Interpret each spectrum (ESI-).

{"Title": "F1", "PrecursorMz": 553.0957, "ChargeState": "1-", "peak_list": [[168.006, 5], [179.035, 26, "C9H7O4-"], [201.016, 50, "C9H6NaO4-"], [391.065, 100]]}
Interpretation: Likely formula C25H24O13 ([M+Na-2H]-, ion C25H22NaO13-). Another ion of the same compound would help confirm this. (p = 0.93). It comes off at 3.7 min. Collision energy 30.

{"Title": "F2", "PrecursorMz": 607.1319, "ChargeState": "1-", "peak_list": [[178.997, 6], [299.024, 7], [300.027, 100, "C15H8O7-•"], [301.036, 92, "C15H9O7-"], [463.091, 80], [505.100, 60, "C23H21O13-"], [515.120, 24, "C25H23O12- loss of C2H4O4"], [516.124, 7], [545.131, 14, "C26H25O13- loss of CH2O3"]]}
Interpretation: Composition C27H27O16-; not identified further. Likely class: Flavonoids. (p = 1.00). It comes off at 3.9 min. Collision energy 30.

{"Title": "F3", "PrecursorMz": 869.2160, "ChargeState": "1-", "peak_list": [[191.056, 20, "C7H11O6-"], [257.155, 12, "C17H21O2-"], [323.080, 6], [353.087, 30, "C16H17O9-"], [513.101, 13, "C25H21O12-"], [515.120, 30, "C25H23O12-"], [533.130, 14, "C25H25O13-"], [677.146, 17], [689.169, 9], [707.184, 74, "C32H35O18-"], [869.216, 100, "C41H41O21- (precursor)"]]}
Interpretation: Composition C41H41O21-; not identified further. (p = 0.91). It comes off at 3.7 min. Collision energy 30.

{"Title": "F4", "PrecursorMz": 625.1422, "ChargeState": "1-", "peak_list": [[300.028, 100, "C15H8O7-•"], [301.035, 18, "C15H9O7-"], [625.142, 63, "C27H29O17- (precursor)"]]}
Interpretation: Level 2: Quercetin 3-O-sophoroside | C27H30O17 | [M-H]- | C1(CO)OC(OC2C(Oc3c(-c4ccc(O)c(O)c4)oc4cc(O)cc(O)c4c3=O)OC(CO)C(O)C2O)C(O)C(O)C1O Ambiguous: Quercetin 3-gentiobioside (O=c1c(OC2OC(COC3OC(CO)C(O)C(O)C3O)C(O)C(O)C2O)c(-c2ccc(O)c(O)c2)oc2cc(O)cc(O)c12) fits too. It comes off at 3.7 min. Collision energy 30.

{"Title": "F5", "PrecursorMz": 677.1732, "ChargeState": "1-", "peak_list": [[135.044, 9, "C8H7O2-"], [161.023, 6], [173.045, 26, "C7H9O5-"], [179.035, 27, "C9H7O4-"], [191.056, 21, "C7H11O6-"], [323.078, 10, "C15H15O8-"], [341.087, 50, "C15H17O9-"], [353.089, 75, "C16H17O9-"], [515.141, 100, "C22H27O14-"]]}
Interpretation: Likely formula C31H34O17 ([M-H]-, ion C31H33O17-). Likely class: Organooxygen compounds. (p = 0.99). It comes off at 3.8 min. Collision energy 30.
Possible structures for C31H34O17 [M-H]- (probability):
  O=C(C=Cc1ccc(O)c(O)c1)OC1CC(O)(C(=O)O)CC(O)C1OC(=O)C=Cc1ccc(OC2OC(CO)C(O)C(O)C2O)c(O)c1 16%
  O=C(C=Cc1ccc(OC2OC(CO)C(O)C(O)C2O)c(O)c1)OC1CC(OC(=O)C=Cc2ccc(O)c(O)c2)(C(=O)O)CC(O)C1O 4%
  other 80%

{"Title": "F6", "PrecursorMz": 537.1025, "ChargeState": "1-", "peak_list": [[173.044, 5, "C7H9O5-"], [179.035, 10, "C9H7O4-"], [201.017, 21, "C9H6NaO4-"], [335.079, 5, "C16H15O8-"], [375.070, 100]]}
Interpretation: Isochlorogenic acid A, O=C(C=Cc1ccc(O)c(O)c1)OC1CC(O)(C(=O)O)CC(OC(=O)C=Cc2ccc(O)c(O)c2)C1O or a close isomer (C25H24O12, [M+Na-2H]-). Another ion of the same compound would help confirm this. (p = 0.92). It comes off at 3.8 min. Collision energy 30.

{"Title": "F7", "PrecursorMz": 437.0708, "ChargeState": "1-", "peak_list": [[135.045, 18, "C8H7O2-"], [161.024, 9, "C9H5O3-"], [179.034, 20, "C9H7O4-"], [201.016, 30, "C9H6NaO4-"], [207.052, 15, "C7H11O7-"], [391.066, 100, "C16H16NaO10- loss of CH2O2"]]}
Interpretation: Composition C17H18NaO12-; not identified further. Another ion of the same compound would help confirm this. (p = 0.98). It comes off at 2.3 min. Collision energy 30.

{"Title": "F8", "PrecursorMz": 409.0756, "ChargeState": "1-", "peak_list": [[134.038, 17, "C8H6O2-•"], [135.043, 29, "C6H8NaO2-"], [157.029, 18], [179.033, 37, "C7H8NaO4-"], [201.017, 100, "C9H6NaO4-"]]}
Interpretation: Composition C16H18NaO11-; not identified further. Another ion of the same compound would help confirm this. (p = 0.91). It comes off at 3.4 min. Collision energy 30.

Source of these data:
Organism or sample type: Ipomoea batatas
Acquired on: Shimadzu LCMS-9030
Preparation in this study: Leaves ground in liquid nitrogen, extracted with 80% ice-cold methanol, sonicated, centrifuged, filtered (0.22 µm). Reversed-phase C18 UHPLC, Shimadzu LCMS-9030 qTOF, negative mode.
This injection: material: leaves; strain: Atacama; method: reversed-phase C18, negative mode, Shimadzu LCMS-9030 qTOF; extract: 80% methanol; chromatography: Reversed phase; Shim pack Velox C18 (100 x 2.1 mm, 2.7 um)
Dataset: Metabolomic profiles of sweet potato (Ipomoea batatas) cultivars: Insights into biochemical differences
